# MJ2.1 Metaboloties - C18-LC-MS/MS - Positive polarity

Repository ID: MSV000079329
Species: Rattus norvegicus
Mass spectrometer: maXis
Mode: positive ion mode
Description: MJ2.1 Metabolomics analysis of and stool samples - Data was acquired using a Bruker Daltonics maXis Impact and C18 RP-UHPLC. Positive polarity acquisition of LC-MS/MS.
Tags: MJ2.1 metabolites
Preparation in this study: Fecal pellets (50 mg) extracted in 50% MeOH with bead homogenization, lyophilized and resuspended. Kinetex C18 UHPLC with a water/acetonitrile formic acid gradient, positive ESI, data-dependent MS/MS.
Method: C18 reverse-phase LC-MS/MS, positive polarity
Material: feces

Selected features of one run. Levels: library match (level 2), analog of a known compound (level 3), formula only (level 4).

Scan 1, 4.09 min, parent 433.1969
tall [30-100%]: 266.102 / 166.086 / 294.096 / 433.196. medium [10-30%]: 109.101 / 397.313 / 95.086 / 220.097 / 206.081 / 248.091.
Composition C22H29N2O7+; not identified further. Confidence 0.92.
Fragment ions: 95.086 = C7H11+; 109.101 = C8H13+; 166.086 = C9H12NO2+; 206.081 = C11H12NO3+; 220.097 = C12H14NO3+; 248.091 = C13H14NO4+ (C9H15NO3 lost); 266.102 = C13H16NO5+ (C9H13NO2 lost); 294.096 = C14H16NO6+ (C8H13NO lost); 433.196 = C22H29N2O7+ (precursor)

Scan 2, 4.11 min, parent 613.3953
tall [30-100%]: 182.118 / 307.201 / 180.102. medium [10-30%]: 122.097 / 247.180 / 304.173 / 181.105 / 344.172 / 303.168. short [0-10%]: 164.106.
Composition C34H53N4O6+; not identified further. Another ion of the same compound would help confirm this. Confidence 0.90.
Fragment ions: 122.097 = C8H12N+; 164.106 = C10H14NO+; 180.102 = C10H14NO2+; 182.118 = C10H16NO2+; 247.180 = C15H23N2O+; 307.201 = C17H27N2O3+; 344.172 = C19H24N2O4+•

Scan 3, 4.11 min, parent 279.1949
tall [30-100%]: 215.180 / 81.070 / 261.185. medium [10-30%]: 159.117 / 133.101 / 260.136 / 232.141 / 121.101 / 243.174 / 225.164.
Likely formula C17H26O3 ([M+H]+, ion C17H27O3+). Confidence 0.74.
Fragment ions: 81.070 = C6H9+ (C11H18O3 lost); 121.101 = C9H13+ (C8H14O3 lost); 133.101 = C10H13+ (C7H14O3 lost); 159.117 = C12H15+ (C5H12O3 lost); 215.180 = C16H23+ (CH2O2 + H2O lost); 225.164 = C17H21+ (3 H2O lost); 243.174 = C17H23O+ (2 H2O lost); 261.185 = C17H25O2+ (H2O lost)

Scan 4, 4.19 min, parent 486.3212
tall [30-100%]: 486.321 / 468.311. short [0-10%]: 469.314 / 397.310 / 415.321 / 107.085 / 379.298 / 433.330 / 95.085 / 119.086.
Composition C29H44NO5+; not identified further. Confidence 0.99.
Fragment ions: 107.085 = C8H11+; 379.298 = C27H39O+ (C2H5NO4 lost); 397.310 = C27H41O2+ (C2H3NO3 lost); 415.321 = C27H43O3+ (C2HNO2 lost); 468.311 = C29H42NO4+ (H2O lost); 486.321 = C29H44NO5+ (precursor)

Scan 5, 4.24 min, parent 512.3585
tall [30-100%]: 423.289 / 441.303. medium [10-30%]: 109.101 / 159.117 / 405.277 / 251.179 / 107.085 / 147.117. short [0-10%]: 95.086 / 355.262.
Likely formula C28H46O7 ([M+NH4]+, ion C28H50NO7+). Confidence 0.98.
Fragment ions: 95.086 = C7H11+; 107.085 = C8H11+; 109.101 = C8H13+; 147.117 = C11H15+; 159.117 = C12H15+; 251.179 = C19H23+; 423.289 = C28H39O3+ (H11NO4 lost)

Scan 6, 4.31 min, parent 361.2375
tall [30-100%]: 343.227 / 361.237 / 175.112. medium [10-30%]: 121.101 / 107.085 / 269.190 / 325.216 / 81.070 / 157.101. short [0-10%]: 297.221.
Composition C22H33O4+; not identified further. Class: Steroids and steroid derivatives. Confidence 1.00.
Fragment ions: 81.070 = C6H9+; 107.085 = C8H11+; 121.101 = C9H13+; 157.101 = C12H13+; 175.112 = C12H15O+ (C10H18O3 lost); 269.190 = C19H25O+ (C3H8O3 lost); 297.221 = C21H29O+ (CH2O2 + H2O lost); 325.216 = C22H29O2+ (2 H2O lost); 343.227 = C22H31O3+ (H2O lost); 361.237 = C22H33O4+ (precursor)

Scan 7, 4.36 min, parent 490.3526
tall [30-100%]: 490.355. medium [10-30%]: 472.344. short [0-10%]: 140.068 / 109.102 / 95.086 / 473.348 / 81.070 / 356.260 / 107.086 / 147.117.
Composition C29H48NO5+; not identified further. Confidence 0.99.
Fragment ions: 81.070 = C6H9+; 95.086 = C7H11+; 107.086 = C8H11+; 109.102 = C8H13+; 147.117 = C11H15+; 472.344 = C29H46NO4+ (H2O lost); 490.355 = C29H48NO5+ (precursor)

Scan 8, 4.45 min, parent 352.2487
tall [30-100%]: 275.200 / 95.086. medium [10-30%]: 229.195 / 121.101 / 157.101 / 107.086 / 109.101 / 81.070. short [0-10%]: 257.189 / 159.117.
Likely formula C20H30O4 ([M+NH4]+, ion C20H34NO4+). Confidence 0.93.
Fragment ions: 81.070 = C6H9+; 95.086 = C7H11+; 107.086 = C8H11+; 109.101 = C8H13+; 121.101 = C9H13+; 157.101 = C12H13+ (C8H21NO4 lost); 159.117 = C12H15+ (C8H19NO4 lost); 229.195 = C17H25+ (C3H9NO4 lost); 257.189 = C18H25O+ (C2H9NO3 lost); 275.200 = C18H27O2+ (C2H7NO2 lost)

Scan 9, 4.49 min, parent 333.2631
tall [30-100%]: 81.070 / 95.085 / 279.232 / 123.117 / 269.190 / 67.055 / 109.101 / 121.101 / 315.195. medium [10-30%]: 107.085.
Likely formula C18H36O5 ([M+H]+, ion C18H37O5+). Class: Fatty Acyls. Confidence 0.96.
Fragment ions: 67.055 = C5H7+; 81.070 = C6H9+; 95.085 = C7H11+; 107.085 = C8H11+; 109.101 = C8H13+; 121.101 = C9H13+; 123.117 = C9H15+; 279.232 = C18H31O2+ (3 H2O lost)

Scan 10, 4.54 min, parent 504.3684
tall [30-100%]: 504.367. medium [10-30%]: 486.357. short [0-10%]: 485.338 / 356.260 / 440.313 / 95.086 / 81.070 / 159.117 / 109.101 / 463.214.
Composition C30H50NO5+; not identified further. Another ion of the same compound would help confirm this. Confidence 0.93.
Fragment ions: 81.070 = C6H9+; 95.086 = C7H11+; 109.101 = C8H13+; 159.117 = C12H15+; 356.260 = C23H34NO2+ (C7H16O3 lost); 486.357 = C30H48NO4+ (H2O lost); 504.367 = C30H50NO5+ (precursor)

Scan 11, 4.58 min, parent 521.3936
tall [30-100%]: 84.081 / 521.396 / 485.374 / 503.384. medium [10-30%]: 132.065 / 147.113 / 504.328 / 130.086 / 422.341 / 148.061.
Likely formula C30H52N2O5 ([M+H]+, ion C30H53N2O5+). Class: Steroids and steroid derivatives. Confidence 0.92.
Fragment ions: 84.081 = C5H10N+; 130.086 = C6H12NO2+; 132.065 = C5H10NO3+; 147.113 = C6H15N2O2+; 148.061 = C5H10NO4+; 422.341 = C29H44NO+ (CH9NO4 lost); 485.374 = C30H49N2O3+ (2 H2O lost); 503.384 = C30H51N2O4+ (H2O lost); 521.396 = C30H53N2O5+ (precursor)

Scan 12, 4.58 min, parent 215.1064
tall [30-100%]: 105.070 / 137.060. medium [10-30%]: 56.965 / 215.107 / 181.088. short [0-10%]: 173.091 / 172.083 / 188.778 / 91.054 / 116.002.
Likely formula C14H14O2 ([M+H]+, ion C14H15O2+). Class: Stilbenes. Confidence 0.96.
Chance of each structure for C14H14O2 [M+H]+: 0.30 Phenylethyl resorcinol, CC(c1ccccc1)c1ccc(O)cc1O; 0.15 Dihydropinosylvin, Oc1cc(O)cc(CCc2ccccc2)c1; 0.05 2-(1-phenylethyl)benzene-1,3-diol, CC(c1ccccc1)c1c(O)cccc1O; 0.50 something else
Fragment ions: 105.070 = C8H9+ (C6H6O2 lost); 137.060 = C8H9O2+ (C6H6 lost); 215.107 = C14H15O2+ (precursor)

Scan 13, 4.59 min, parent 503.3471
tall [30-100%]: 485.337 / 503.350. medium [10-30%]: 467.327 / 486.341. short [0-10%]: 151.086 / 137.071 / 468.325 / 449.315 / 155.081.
Ion C29H47N2O5+; neutral C29H46N2O5, RDBE 8; structure open.
Fragment ions: 467.327 = C29H43N2O3+ (2 H2O lost); 485.337 = C29H45N2O4+ (H2O lost); 503.350 = C29H47N2O5+ (precursor)

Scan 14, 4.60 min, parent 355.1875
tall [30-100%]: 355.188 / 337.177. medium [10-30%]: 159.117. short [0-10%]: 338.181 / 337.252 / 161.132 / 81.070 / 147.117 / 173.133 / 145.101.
Likely formula C20H28O4 ([M+Na]+, ion C20H28NaO4+). Class: Prenol lipids. Confidence 0.97.
Fragment ions: 81.070 = C6H9+; 145.101 = C11H13+; 147.117 = C11H15+; 159.117 = C12H15+ (C8H13NaO4 lost); 161.132 = C12H17+ (C8H11NaO4 lost); 173.133 = C13H17+ (C7H11NaO4 lost); 337.177 = C20H26NaO3+ (H2O lost); 355.188 = C20H28NaO4+ (precursor)

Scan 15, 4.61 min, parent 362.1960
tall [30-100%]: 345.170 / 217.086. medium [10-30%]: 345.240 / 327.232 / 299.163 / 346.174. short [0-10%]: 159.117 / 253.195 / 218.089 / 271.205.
Likely formula C20H24O5 ([M+NH4]+, ion C20H28NO5+). Confidence 0.99.
Fragment ions: 159.117 = C12H15+; 217.086 = C13H13O3+ (C7H15NO2 lost); 253.195 = C19H25+ (CH3NO5 lost); 271.205 = C19H27O+ (CHNO4 lost); 299.163 = C19H23O3+ (CH5NO2 lost); 345.170 = C20H25O5+ (NH3 lost)

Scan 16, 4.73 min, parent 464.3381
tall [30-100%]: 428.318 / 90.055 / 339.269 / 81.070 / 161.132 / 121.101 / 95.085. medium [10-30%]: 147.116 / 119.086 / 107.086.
Level 3: C27H45NO5 | [M+H]+ | Ala-DCA or isomer | CC(NC(=O)CCC(C)C1CCC2C3CCC4CC(O)CCC4(C)C3CC(O)C12C)C(=O)O Could also be Alanine conjugated chenodeoxycholic acid (CC(NC(=O)CCC(C)C1CCC2C3C(O)CC4CC(O)CCC4(C)C3CCC12C)C(=O)O).
Fragment ions: 81.070 = C6H9+; 90.055 = C3H8NO2+; 95.085 = C7H11+; 107.086 = C8H11+; 119.086 = C9H11+; 121.101 = C9H13+; 147.116 = C11H15+; 161.132 = C12H17+; 339.269 = C24H35O+ (C3H11NO4 lost); 428.318 = C27H42NO3+ (2 H2O lost)

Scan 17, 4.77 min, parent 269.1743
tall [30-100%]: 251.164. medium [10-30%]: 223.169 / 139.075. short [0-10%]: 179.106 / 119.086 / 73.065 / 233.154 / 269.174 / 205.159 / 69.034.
Likely formula C15H24O4 ([M+H]+, ion C15H25O4+). Confidence 0.89.
Fragment ions: 69.034 = C4H5O+; 73.065 = C4H9O+ (C11H16O3 lost); 119.086 = C9H11+ (C6H14O4 lost); 139.075 = C8H11O2+ (C7H14O2 lost); 179.106 = C11H15O2+ (C4H10O2 lost); 205.159 = C14H21O+ (CH2O2 + H2O lost); 223.169 = C14H23O2+ (CH2O2 lost); 233.154 = C15H21O2+ (2 H2O lost); 251.164 = C15H23O3+ (H2O lost); 269.174 = C15H25O4+ (precursor)

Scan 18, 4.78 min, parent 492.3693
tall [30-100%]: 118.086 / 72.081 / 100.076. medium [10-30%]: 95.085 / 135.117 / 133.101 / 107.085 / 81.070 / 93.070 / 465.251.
Best ion formula, uncertain: C29H50NO5+. Confidence 0.88.
Fragment ions: 72.081 = C4H10N+; 81.070 = C6H9+; 93.070 = C7H9+; 95.085 = C7H11+; 100.076 = C5H10NO+; 107.085 = C8H11+; 118.086 = C5H12NO2+; 133.101 = C10H13+; 135.117 = C10H15+

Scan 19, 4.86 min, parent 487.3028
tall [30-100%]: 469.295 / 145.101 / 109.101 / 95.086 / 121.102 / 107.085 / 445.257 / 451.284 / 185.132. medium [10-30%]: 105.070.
Likely formula C27H44O6 ([M+Na]+, ion C27H44NaO6+). Confidence 0.94.
Chance of each structure for C27H44O6 [M+Na]+: 0.10 Ecdysone, CC(C(O)CCC(C)(C)O)C1CCC2(O)C3=CC(=O)C4CC(O)C(O)CC4(C)C3CCC12C; 0.03 Ponasterone A, CC(C)CCC(O)C(C)(O)C1CCC2(O)C3=CC(=O)C4CC(O)C(O)CC4(C)C3CCC12C; 0.87 something else
Fragment ions: 95.086 = C7H11+; 105.070 = C8H9+; 107.085 = C8H11+; 109.101 = C8H13+; 121.102 = C9H13+; 145.101 = C11H13+; 185.132 = C14H17+; 445.257 = C24H38NaO6+ (C3H6 lost); 469.295 = C27H42NaO5+ (H2O lost)

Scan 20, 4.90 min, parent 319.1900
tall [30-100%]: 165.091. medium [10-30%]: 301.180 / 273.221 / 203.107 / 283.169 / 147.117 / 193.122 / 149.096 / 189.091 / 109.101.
Composition C19H27O4+; not identified further. Confidence 1.00.
Fragment ions: 109.101 = C8H13+; 147.117 = C11H15+ (C8H12O4 lost); 149.096 = C10H13O+ (C9H14O3 lost); 165.091 = C10H13O2+ (C9H14O2 lost); 189.091 = C12H13O2+ (C7H14O2 lost); 193.122 = C12H17O2+ (C7H10O2 lost); 203.107 = C13H15O2+ (C6H12O2 lost); 283.169 = C19H23O2+ (2 H2O lost); 301.180 = C19H25O3+ (H2O lost)

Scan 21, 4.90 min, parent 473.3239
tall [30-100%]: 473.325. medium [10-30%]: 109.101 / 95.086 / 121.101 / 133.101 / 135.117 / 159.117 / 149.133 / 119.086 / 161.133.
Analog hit: Asiatic Acid | CC1CCC2(C(=O)O)CCC3(C)C(=CCC4C5(C)CC(O)C(O)C(C)(CO)C5CCC43C)C2C1C | [M+H-H2O]+ | delta +1.9793 | +O -CH2. Ion formula C29H45O5+. The formula is firmer than the structure.
Fragment ions: 95.086 = C7H11+; 109.101 = C8H13+; 119.086 = C9H11+; 121.101 = C9H13+; 133.101 = C10H13+; 135.117 = C10H15+; 149.133 = C11H17+; 159.117 = C12H15+; 161.133 = C12H17+; 473.325 = C29H45O5+ (precursor)

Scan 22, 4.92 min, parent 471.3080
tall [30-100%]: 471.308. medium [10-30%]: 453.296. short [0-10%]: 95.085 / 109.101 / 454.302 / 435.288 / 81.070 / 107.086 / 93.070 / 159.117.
Composition C27H44NaO5+; not identified further. Another ion of the same compound would help confirm this. Confidence 0.94.
Fragment ions: 81.070 = C6H9+; 93.070 = C7H9+; 95.085 = C7H11+; 107.086 = C8H11+; 109.101 = C8H13+; 159.117 = C12H15+; 453.296 = C27H42NaO4+ (H2O lost); 471.308 = C27H44NaO5+ (precursor)

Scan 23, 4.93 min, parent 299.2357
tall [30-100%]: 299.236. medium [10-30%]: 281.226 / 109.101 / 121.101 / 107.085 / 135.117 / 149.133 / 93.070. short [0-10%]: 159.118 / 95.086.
Composition C21H31O+; not identified further. Confidence 1.00.
Chance of each structure for C21H32O2 [M+H-H2O]+: 0.20 5beta-pregnan-3,20-dione, CC(=O)C1CCC2C3CCC4CC(=O)CCC4(C)C3CCC12C; 0.04 C=C1CCC2C3CCC4CC(C)(O)CCC4(C=O)C3CCC12C; 0.76 something else
Fragment ions: 93.070 = C7H9+; 95.086 = C7H11+; 107.085 = C8H11+ (C13H20O lost); 109.101 = C8H13+ (C13H18O lost); 121.101 = C9H13+ (C12H18O lost); 135.117 = C10H15+ (C11H16O lost); 149.133 = C11H17+ (C10H14O lost); 159.118 = C12H15+ (C9H16O lost); 281.226 = C21H29+ (H2O lost); 299.236 = C21H31O+ (precursor)

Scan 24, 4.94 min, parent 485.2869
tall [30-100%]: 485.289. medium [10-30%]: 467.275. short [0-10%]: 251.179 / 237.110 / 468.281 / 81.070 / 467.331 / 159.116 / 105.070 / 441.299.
Likely formula C27H42O6 ([M+Na]+, ion C27H42NaO6+). Class: Steroids and steroid derivatives. Confidence 0.95.
Fragment ions: 81.070 = C6H9+; 159.116 = C12H15+; 237.110 = C11H18NaO4+; 251.179 = C19H23+; 467.275 = C27H40NaO5+ (H2O lost); 485.289 = C27H42NaO6+ (precursor)

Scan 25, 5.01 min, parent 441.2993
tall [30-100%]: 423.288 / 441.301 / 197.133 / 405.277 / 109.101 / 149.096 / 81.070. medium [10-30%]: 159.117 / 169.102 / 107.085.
Composition C28H41O4+; not identified further. Confidence 0.96.
Fragment ions: 81.070 = C6H9+; 107.085 = C8H11+; 109.101 = C8H13+; 149.096 = C10H13O+; 159.117 = C12H15+; 169.102 = C13H13+; 197.133 = C15H17+; 423.288 = C28H39O3+ (H2O lost); 441.301 = C28H41O4+ (precursor)

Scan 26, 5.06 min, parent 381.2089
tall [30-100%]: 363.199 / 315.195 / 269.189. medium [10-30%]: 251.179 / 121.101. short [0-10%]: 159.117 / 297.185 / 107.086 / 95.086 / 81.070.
Best ion formula, uncertain: C21H33O4S+. Confidence 0.54.
Fragment ions: 81.070 = C6H9+; 95.086 = C7H11+; 107.086 = C8H11+; 121.101 = C9H13+; 159.117 = C12H15+; 251.179 = C19H23+ (C2H10O4S lost); 269.189 = C19H25O+ (C2H8O3S lost); 297.185 = C20H25O2+ (CH8O2S lost); 315.195 = C20H27O3+ (CH6OS lost); 363.199 = C21H31O3S+ (H2O lost)

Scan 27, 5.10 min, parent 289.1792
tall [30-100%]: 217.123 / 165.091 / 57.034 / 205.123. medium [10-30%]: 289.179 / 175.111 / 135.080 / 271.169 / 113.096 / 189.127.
Composition C18H25O3+; not identified further. Confidence 0.99.
Fragment ions: 57.034 = C3H5O+; 113.096 = C7H13O+ (C11H12O2 lost); 135.080 = C9H11O+ (C9H14O2 lost); 165.091 = C10H13O2+ (C8H12O lost); 175.111 = C12H15O+ (C6H10O2 lost); 189.127 = C13H17O+ (C5H8O2 lost); 205.123 = C13H17O2+ (C5H8O lost); 217.123 = C14H17O2+ (C4H8O lost); 271.169 = C18H23O2+ (H2O lost); 289.179 = C18H25O3+ (precursor)

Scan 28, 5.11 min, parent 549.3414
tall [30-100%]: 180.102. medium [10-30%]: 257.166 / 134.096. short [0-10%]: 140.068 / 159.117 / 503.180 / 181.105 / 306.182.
No confident match or formula.

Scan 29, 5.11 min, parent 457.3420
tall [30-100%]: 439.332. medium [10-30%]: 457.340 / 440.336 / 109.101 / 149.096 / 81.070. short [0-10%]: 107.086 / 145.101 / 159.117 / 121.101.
Likely formula C28H44N2O3 ([M+H]+, ion C28H45N2O3+). Confidence 0.86.
Fragment ions: 81.070 = C6H9+; 107.086 = C8H11+; 109.101 = C8H13+; 121.101 = C9H13+; 145.101 = C11H13+; 149.096 = C10H13O+; 159.117 = C12H15+; 439.332 = C28H43N2O2+ (H2O lost); 457.340 = C28H45N2O3+ (precursor)

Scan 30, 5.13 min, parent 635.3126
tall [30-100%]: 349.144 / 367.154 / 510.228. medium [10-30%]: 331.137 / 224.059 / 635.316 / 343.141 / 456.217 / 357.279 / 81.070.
No annotation.
